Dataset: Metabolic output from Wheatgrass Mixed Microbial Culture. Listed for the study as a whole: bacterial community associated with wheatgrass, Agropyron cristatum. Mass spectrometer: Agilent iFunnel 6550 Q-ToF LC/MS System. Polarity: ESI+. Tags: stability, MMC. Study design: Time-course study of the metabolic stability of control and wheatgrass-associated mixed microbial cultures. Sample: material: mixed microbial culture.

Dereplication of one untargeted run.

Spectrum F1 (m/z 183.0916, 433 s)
52.9388 = 6;
53.9392 = 5;
53.9773 = 5;
55.9343 = 13;
56.9424 = 20;
58.9757 = 4;
63.0221 = 19 [C5H3+];
65.0379 = 7 [C5H5+];
65.9645 = 4;
67.0533 = 6 [C5H7+];
67.9362 = 5;
72.9386 = 4;
78.9967 = 6;
88.0298 = 8;
89.0383 = 32 [C7H5+ loss of C5H6N2];
90.0433 = 8;
91.0531 = 7 [C7H7+ loss of C5H4N2];
99.0135 = 5;
101.0374 = 9 [C8H5+ loss of C4H6N2];
114.0462 = 19 [C9H6+•];
115.0541 = 100 [C9H7+ loss of C3H4N2];
116.0590 = 17;
123.9443 = 7;
127.0517 = 11;
127.8918 = 7;
128.0584 = 10;
130.0671 = 4;
139.0417 = 8;
140.0486 = 12 [C10H6N+ loss of C2H5N];
140.0615 = 6;
141.0560 = 9;
142.0587 = 11;
154.0644 = 16 [C11H8N+ loss of CH3N];
167.0605 = 10 [C11H7N2+ loss of CH4];
168.0672 = 10 [C11H8N2+•];
181.0728 = 4
Assignment: C12H11N2+; most likely C12H10N2 as [M+H]+. No structure assigned.
Structure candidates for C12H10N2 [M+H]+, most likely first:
- 48% Harman, Cc1nccc2c1[nH]c1ccccc12
- 52% not listed

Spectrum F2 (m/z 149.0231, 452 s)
51.0226 = 71 [C4H3+ loss of C4H2O3];
55.0171 = 11;
55.9340 = 7;
57.9332 = 4;
58.9326 = 6;
59.9279 = 11;
62.9821 = 23;
63.9299 = 4;
65.0385 = 39 [C5H5+ loss of C3O3];
66.0407 = 6;
67.9342 = 15;
67.9509 = 2;
69.9344 = 10;
75.0219 = 4;
76.0039 = 4;
76.0335 = 3;
77.0383 = 100 [C6H5+ loss of C2O3];
79.0490 = 22;
82.9366 = 13;
89.0068 = 11;
90.9032 = 27;
91.0555 = 9;
94.8945 = 2;
97.0063 = 4;
101.0547 = 15;
106.0617 = 11;
108.0799 = 14
Assignment: Ion formula C8H5O3+; adduct and structure open.

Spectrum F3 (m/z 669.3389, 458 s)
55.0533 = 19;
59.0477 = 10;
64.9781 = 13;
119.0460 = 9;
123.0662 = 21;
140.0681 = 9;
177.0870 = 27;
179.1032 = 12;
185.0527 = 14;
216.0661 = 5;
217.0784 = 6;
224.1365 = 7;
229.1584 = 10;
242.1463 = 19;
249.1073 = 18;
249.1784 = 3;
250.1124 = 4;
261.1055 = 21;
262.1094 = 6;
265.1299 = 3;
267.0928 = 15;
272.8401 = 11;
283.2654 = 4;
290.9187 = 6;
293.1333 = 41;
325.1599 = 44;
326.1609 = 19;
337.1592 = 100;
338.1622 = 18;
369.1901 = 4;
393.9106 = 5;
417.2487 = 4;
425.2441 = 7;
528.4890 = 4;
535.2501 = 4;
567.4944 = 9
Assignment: No confident match or formula.

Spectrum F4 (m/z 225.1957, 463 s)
52.9478 = 7;
55.0541 = 100 [C4H7+];
55.9343 = 9;
56.0567 = 9;
56.9635 = 13;
61.0394 = 22;
68.9344 = 11;
70.9568 = 9;
71.0289 = 7;
72.0445 = 7 [C3H6NO+];
77.0400 = 5;
78.9947 = 5;
80.0493 = 25 [C5H6N+];
83.0857 = 7 [C6H11+];
90.9463 = 4;
93.0716 = 6;
94.0462 = 13;
96.9448 = 9;
100.0088 = 7;
102.1259 = 16;
104.9649 = 5;
106.0502 = 4;
113.9639 = 13;
121.0494 = 5;
126.0036 = 5;
128.0630 = 5;
132.9046 = 5;
140.0681 = 6;
143.8931 = 10;
149.9064 = 9;
157.0636 = 7;
169.0781 = 5;
182.1063 = 4;
184.0723 = 8;
190.9999 = 5;
214.9863 = 4
Assignment: C13H25N2O+; most likely C13H24N2O as [M+H]+. No structure assigned.
Structure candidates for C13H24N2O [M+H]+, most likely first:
- 35% Dicyclohexylurea, O=C(NC1CCCCC1)NC1CCCCC1
- 65% not listed

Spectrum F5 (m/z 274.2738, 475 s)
53.0389 = 4 [C4H5+];
55.0403 = 3;
55.0526 = 9;
56.9639 = 7;
57.0694 = 95 [C4H9+];
58.0735 = 10;
60.0446 = 3;
62.0590 = 3;
65.0392 = 4 [C5H5+];
68.0507 = 3;
70.0653 = 100;
71.0676 = 11;
71.0854 = 12 [C5H11+];
77.9995 = 6;
84.9567 = 3;
88.0759 = 16;
89.0395 = 3;
89.0777 = 4;
96.9350 = 3;
99.0139 = 3;
101.0547 = 3;
102.0342 = 6;
102.1273 = 3;
105.0686 = 4;
106.0627 = 5;
106.0863 = 5;
111.0170 = 4;
113.9639 = 3;
128.9993 = 3;
131.0847 = 3;
143.9998 = 3;
155.8862 = 3;
163.0698 = 4;
173.1322 = 3;
180.9187 = 3;
228.0900 = 2
Assignment: Ion formula C16H36NO2+; adduct and structure open.

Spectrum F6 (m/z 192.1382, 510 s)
51.0234 = 31 [C4H3+];
56.9640 = 28;
57.0693 = 13 [C4H9+];
58.0632 = 22;
65.0388 = 21 [C5H5+];
65.9648 = 25;
68.9440 = 10;
72.9377 = 28;
77.0387 = 100 [C6H5+];
78.0436 = 8;
79.0532 = 8 [C6H7+];
81.0693 = 5 [C6H9+];
84.9596 = 7;
90.0431 = 5;
90.9030 = 6;
91.0542 = 45 [C7H7+];
93.0680 = 9;
104.9577 = 8;
105.0433 = 9;
105.0689 = 13 [C8H9+ loss of C4H9NO];
106.0647 = 8 [C7H8N+ loss of C5H10O];
107.0491 = 80 [C7H7O+ loss of C5H11N];
115.0526 = 47;
117.0678 = 9;
118.0631 = 8;
118.9396 = 14;
120.0428 = 9;
121.0415 = 5;
128.0611 = 13 [C10H8+•];
131.0706 = 7;
132.9034 = 6;
152.0603 = 27;
161.9844 = 5;
164.0598 = 28;
165.0680 = 14;
189.0678 = 8
Assignment: Ion formula C12H18NO+; adduct and structure open.

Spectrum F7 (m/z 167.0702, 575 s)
51.0228 = 100 [C4H3+];
51.0522 = 2;
51.9387 = 5;
55.9341 = 50;
56.0370 = 2;
56.9639 = 14;
57.9341 = 3;
60.9868 = 7;
65.0384 = 68 [C5H5+];
66.0419 = 9;
66.0943 = 2;
67.9343 = 4;
68.0566 = 6;
68.9406 = 2;
71.9286 = 11;
77.0386 = 67 [C6H5+ loss of C3H6O3];
78.0421 = 7;
79.0563 = 3;
84.0053 = 3;
84.9367 = 8;
90.0416 = 2;
93.0340 = 3;
95.0482 = 8 [C6H7O+ loss of C3H4O2];
97.9400 = 3;
113.0375 = 2;
115.0503 = 3;
121.0265 = 4;
121.0405 = 4;
131.0461 = 5
Assignment: C9H11O3+; most likely C9H10O3 as [M+H]+. No structure assigned.

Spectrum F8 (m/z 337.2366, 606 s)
55.0174 = 21 [C3H3O+];
55.0537 = 57 [C4H7+];
56.9653 = 7;
57.0691 = 41 [C4H9+];
67.0539 = 17 [C5H7+];
69.0698 = 12 [C5H9+];
77.0382 = 12 [C6H5+];
79.0537 = 32 [C6H7+];
81.0697 = 32 [C6H9+];
91.0544 = 20 [C7H7+];
93.0688 = 10 [C7H9+];
95.0851 = 18 [C7H11+];
105.0712 = 7;
107.0487 = 8 [C7H7O+];
109.0647 = 52 [C7H9O+];
109.0997 = 8;
119.0843 = 9;
123.0796 = 100 [C8H11O+];
124.0875 = 38;
125.0573 = 6;
133.0992 = 5;
135.0809 = 7 [C9H11O+];
137.0603 = 15 [C8H9O2+];
137.0942 = 8;
138.0665 = 7;
151.0754 = 61 [C9H11O2+];
152.0826 = 38 [C9H12O2+•];
153.0868 = 5;
164.0830 = 6;
165.0902 = 90 [C10H13O2+];
166.0954 = 19;
177.0908 = 6 [C11H13O2+];
179.1057 = 22 [C11H15O2+];
180.1102 = 7;
207.1375 = 15 [C13H19O2+];
235.1705 = 7
Assignment: C20H33O4+; most likely C20H32O4 as [M+H]+. No structure assigned.

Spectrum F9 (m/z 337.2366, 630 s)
53.0376 = 5 [C4H5+];
55.0175 = 10 [C3H3O+];
55.0539 = 47 [C4H7+];
57.0688 = 4;
67.0541 = 13 [C5H7+];
69.0705 = 9 [C5H9+];
79.0537 = 12 [C6H7+];
81.0701 = 18 [C6H9+];
91.0532 = 10 [C7H7+];
93.0700 = 7 [C7H9+];
95.0491 = 4 [C6H7O+];
95.0853 = 9 [C7H11+];
97.0647 = 6 [C6H9O+];
105.0696 = 8 [C8H9+];
107.0858 = 7 [C8H11+];
109.0646 = 22 [C7H9O+];
110.0707 = 4;
123.0802 = 100 [C8H11O+];
124.0875 = 24;
125.0588 = 6 [C7H9O2+];
135.0801 = 6 [C9H11O+];
137.0601 = 6 [C8H9O2+];
137.0957 = 5 [C9H13O+];
139.0764 = 6;
151.0753 = 53 [C9H11O2+];
152.0824 = 27 [C9H12O2+•];
163.0753 = 5 [C10H11O2+];
164.0822 = 4;
165.0906 = 69 [C10H13O2+];
165.1270 = 4;
166.0931 = 13;
179.1070 = 15 [C11H15O2+];
191.1058 = 6 [C12H15O2+];
193.1211 = 4;
219.1375 = 10 [C14H19O2+];
221.1537 = 13 [C14H21O2+]
Assignment: C20H33O4+; most likely C20H32O4 as [M+H]+. No structure assigned.

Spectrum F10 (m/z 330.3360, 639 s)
55.0176 = 4 [C3H3O+];
55.0532 = 6 [C4H7+];
56.0499 = 7;
56.0565 = 8;
56.9638 = 7;
57.0694 = 92 [C4H9+];
58.0650 = 19;
62.0592 = 12;
68.0492 = 9;
68.9978 = 6;
70.0130 = 11;
70.0652 = 100;
71.0674 = 13;
71.0846 = 19 [C5H11+];
80.0493 = 7;
81.0006 = 7;
84.9608 = 6;
88.0753 = 52;
91.0541 = 8;
96.9967 = 13;
102.1275 = 17;
115.9622 = 6;
122.0161 = 8;
136.0842 = 7;
153.0695 = 12;
158.0964 = 5;
158.9380 = 5;
159.0449 = 7;
162.0289 = 5;
163.9909 = 4;
164.8737 = 7;
168.8581 = 6;
185.0647 = 6;
257.0621 = 5;
293.0849 = 5;
327.1013 = 5
Assignment: Ion formula C20H44NO2+; adduct and structure open.

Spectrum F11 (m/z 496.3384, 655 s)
56.0496 = 8 [C3H6N+];
57.0696 = 10 [C4H9+];
60.0807 = 23 [C3H10N+];
62.0590 = 3;
69.0702 = 4 [C5H9+];
71.0728 = 10;
81.0703 = 5 [C6H9+];
85.1008 = 3;
86.0962 = 100 [C5H12N+];
87.0981 = 5;
95.0500 = 3;
98.0144 = 4;
98.9840 = 5 [H4O4P+];
102.0338 = 6 [C7H4N+];
104.1070 = 79 [C5H14NO+];
111.0457 = 3;
117.0002 = 4;
118.0268 = 4;
119.0843 = 5 [C9H11+];
124.9990 = 73 [C2H6O4P+];
136.9292 = 3;
151.1478 = 4;
163.1064 = 3;
166.0609 = 7;
182.0941 = 4;
183.0653 = 3;
183.0802 = 3;
184.0730 = 50 [C5H15NO4P+];
190.0815 = 6;
208.1119 = 3;
210.9727 = 3;
239.0900 = 3;
255.1360 = 4;
260.1262 = 4;
297.0367 = 4;
391.1070 = 4
Assignment: Level 3: LPC 16:0 | C24H50NO7P | [M+H]+.

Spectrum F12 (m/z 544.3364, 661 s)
55.0540 = 56 [C4H7+];
56.0485 = 10 [C3H6N+];
57.0329 = 25 [C3H5O+];
57.0707 = 7 [C4H9+];
59.0477 = 7;
60.0809 = 15 [C3H10N+];
67.0536 = 15 [C5H7+];
69.0697 = 44 [C5H9+];
70.0741 = 9;
71.0728 = 30;
71.0849 = 17 [C5H11+];
79.0534 = 11 [C6H7+];
80.9472 = 8;
81.0696 = 20 [C6H9+];
83.0842 = 25;
85.1007 = 16 [C6H13+];
86.0618 = 6;
86.0955 = 100 [C5H12N+];
87.0040 = 6;
87.0984 = 17;
93.0684 = 9;
94.0730 = 11;
95.0843 = 31;
97.1016 = 31 [C7H13+];
121.1016 = 7 [C9H13+];
125.0003 = 15;
135.1169 = 8 [C10H15+];
140.0685 = 7 [C5H11NNaO2+];
146.9812 = 66 [C2H5NaO4P+];
149.1327 = 11 [C11H17+];
159.1043 = 9;
169.0753 = 12;
184.0703 = 6;
184.0897 = 8;
186.0765 = 11 [C8H12NO4+];
486.3244 = 24
Assignment: [M+Na]+ of LPC 18:1, C26H52NO7P. This ion alone may not settle the call.

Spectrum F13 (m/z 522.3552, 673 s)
55.0539 = 8 [C4H7+];
57.0332 = 3;
57.0694 = 4;
58.0650 = 5 [C3H8N+];
60.0807 = 30 [C3H10N+];
67.0540 = 3;
69.0699 = 8 [C5H9+];
71.0732 = 10;
81.0697 = 2;
83.0859 = 5 [C6H11+];
86.0962 = 100 [C5H12N+];
87.0999 = 5;
88.0753 = 3;
95.0852 = 3;
97.1011 = 2;
98.9840 = 6 [H4O4P+];
104.1068 = 88 [C5H14NO+];
105.1100 = 5;
124.9996 = 63 [C2H6O4P+];
166.0623 = 10 [C5H13NO3P+];
184.0731 = 75 [C5H15NO4P+];
185.0762 = 5;
186.0529 = 6 [C4H13NO5P+]
Assignment: lysophosphatidylcholine; LPC 18:1; C26H52NO7P; [M+H]+. The chain is known only by its carbons and double bonds.

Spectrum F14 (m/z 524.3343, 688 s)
55.0538 = 38 [C4H7+];
56.0491 = 3;
56.0570 = 3;
57.0330 = 10 [C3H5O+];
57.0695 = 15 [C4H9+];
58.0650 = 100 [C3H8N+];
59.0680 = 3;
62.0595 = 10 [C2H8NO+];
67.0539 = 8 [C5H7+];
69.0699 = 33 [C5H9+];
70.0664 = 5;
71.0730 = 24;
71.0843 = 9;
72.0797 = 2;
79.0539 = 3;
81.0700 = 12 [C6H9+];
83.0855 = 20 [C6H11+];
84.0891 = 2;
88.0753 = 41 [C4H10NO+];
89.0830 = 6;
93.0697 = 4 [C7H9+];
95.0850 = 11 [C7H11+];
97.1011 = 10 [C7H13+];
98.9841 = 3;
106.0863 = 59 [C4H12NO2+];
107.0877 = 6;
109.1017 = 5 [C8H13+];
121.1009 = 3;
124.9996 = 34 [C2H6O4P+];
135.1172 = 2;
186.0524 = 27 [C4H13NO5P+]
Assignment: Ion formula C25H51NO8P+; adduct and structure open.

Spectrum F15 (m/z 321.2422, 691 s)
53.0388 = 3;
55.0177 = 9 [C3H3O+];
55.0539 = 100 [C4H7+];
56.0561 = 4;
56.9637 = 3;
57.0692 = 29 [C4H9+];
59.0487 = 4 [C3H7O+];
65.0392 = 5 [C5H5+];
67.0541 = 29 [C5H7+];
69.0704 = 9 [C5H9+];
77.0383 = 5 [C6H5+];
79.0540 = 36 [C6H7+];
81.0698 = 35 [C6H9+];
82.0718 = 3;
83.0851 = 6 [C6H11+];
91.0536 = 21 [C7H7+];
92.0575 = 4;
93.0693 = 16 [C7H9+];
95.0477 = 3;
95.0848 = 19 [C7H11+];
96.0887 = 5;
105.0451 = 5;
105.0711 = 9;
107.0495 = 4 [C7H7O+];
107.0844 = 11 [C8H11+];
109.0651 = 47 [C7H9O+];
110.0677 = 10;
117.0693 = 3;
119.0860 = 3;
121.0644 = 5 [C8H9O+];
122.0731 = 19 [C8H10O+•];
123.0803 = 98 [C8H11O+];
124.0831 = 9;
135.0804 = 40 [C9H11O+];
136.0880 = 4;
179.1418 = 10 [C12H19O+]
Assignment: C20H33O3+; most likely C20H32O3 as [M+H]+. No structure assigned.

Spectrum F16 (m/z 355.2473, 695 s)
53.0371 = 16;
55.0187 = 9 [C3H3O+];
55.0536 = 100 [C4H7+];
56.9641 = 16;
67.0536 = 33 [C5H7+];
69.0701 = 27 [C5H9+];
71.0848 = 35 [C5H11+];
72.0511 = 9;
77.0387 = 13 [C6H5+];
78.0394 = 10;
79.0547 = 10 [C6H7+];
80.0486 = 9;
81.0134 = 9;
81.0705 = 28 [C6H9+];
90.9765 = 9;
91.0537 = 16 [C7H7+];
93.0715 = 13;
95.0469 = 10;
95.0850 = 37 [C7H11+];
103.0538 = 20 [C8H7+];
105.0687 = 20;
106.0744 = 12;
110.9731 = 13;
117.0313 = 11;
125.0257 = 10;
132.9720 = 13;
133.1008 = 12 [C10H13+];
147.0383 = 13;
151.0423 = 10;
154.9635 = 11;
155.0432 = 11;
164.8748 = 11;
165.8714 = 9;
173.0546 = 8;
200.0660 = 10;
248.8236 = 11
Assignment: Ion formula C20H35O5+; adduct and structure open.

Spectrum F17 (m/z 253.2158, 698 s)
53.9471 = 8;
55.0173 = 20 [C3H3O+];
55.0538 = 100 [C4H7+];
56.9422 = 7;
56.9651 = 12;
57.0698 = 56 [C4H9+];
58.0714 = 13;
67.0536 = 47 [C5H7+];
69.0699 = 27 [C5H9+];
72.9372 = 12;
79.0540 = 31 [C6H7+];
81.0696 = 27 [C6H9+];
82.0713 = 10;
82.9778 = 10;
83.0478 = 9;
84.9585 = 25;
91.0541 = 54 [C7H7+];
94.0732 = 12;
102.0476 = 8;
105.0694 = 11 [C8H9+];
106.0727 = 17;
107.0511 = 10;
110.0197 = 18;
110.9752 = 11;
119.0156 = 19;
128.0643 = 12;
129.0702 = 19;
142.0779 = 19;
152.0605 = 15;
165.0672 = 12;
166.0730 = 12;
170.0668 = 9;
189.0668 = 18;
195.0764 = 8;
195.9071 = 11;
227.0816 = 9
Assignment: Ion formula C16H29O2+; adduct and structure open.

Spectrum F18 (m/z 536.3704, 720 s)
55.0539 = 7 [C4H7+];
57.0690 = 2;
58.0655 = 3;
60.0807 = 32 [C3H10N+];
67.0537 = 2;
69.0697 = 5 [C5H9+];
71.0731 = 7;
83.0855 = 4;
86.0962 = 100 [C5H12N+];
87.0995 = 4;
95.0852 = 2;
98.9838 = 5 [H4O4P+];
104.1065 = 92 [C5H14NO+];
105.1111 = 5;
124.9995 = 60 [C2H6O4P+];
166.0621 = 10 [C5H13NO3P+];
184.0728 = 95 [C5H15NO4P+];
185.0767 = 6;
186.0517 = 3
Assignment: lysophosphatidylcholine; LPC 19:1; C27H54NO7P; [M+H]+.
